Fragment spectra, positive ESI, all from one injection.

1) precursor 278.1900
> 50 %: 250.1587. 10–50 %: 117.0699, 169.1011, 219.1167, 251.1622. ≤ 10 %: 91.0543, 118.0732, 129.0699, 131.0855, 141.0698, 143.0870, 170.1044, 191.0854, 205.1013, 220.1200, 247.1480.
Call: Ion formula C20H24N+; adduct and structure open. (p = 1.00).
Peaks:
  91.0543: C7H7+
  117.0699: C9H9+
  131.0855: C10H11+
  169.1011: C13H13+
  219.1167: C17H15+ (C3H9N lost)
  247.1480: C19H19+ (CH5N lost)
  250.1587: C18H20N+ (C2H4 lost)

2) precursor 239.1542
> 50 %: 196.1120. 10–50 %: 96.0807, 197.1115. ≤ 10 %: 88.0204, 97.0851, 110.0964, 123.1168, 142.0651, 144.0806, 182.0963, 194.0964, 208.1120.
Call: Ion formula C16H19N2+; adduct and structure open. (p = 0.98).
Peaks:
  96.0807: C6H10N+
  142.0651: C10H8N+ (C6H11N lost)
  182.0963: C13H12N+ (C3H7N lost)
  194.0964: C14H12N+ (C2H7N lost)
  196.1120: C14H14N+ (C2H5N lost)
  208.1120: C15H14N+ (CH5N lost)

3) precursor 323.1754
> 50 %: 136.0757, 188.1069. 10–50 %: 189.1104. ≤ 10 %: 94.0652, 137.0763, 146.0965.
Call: Ion C20H23N2O2+, likely [M+H]+ of C20H22N2O2; structure open. (p = 0.90).
Peaks:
  136.0757: C8H10NO+
  146.0965: C10H12N+
  188.1069: C12H14NO+
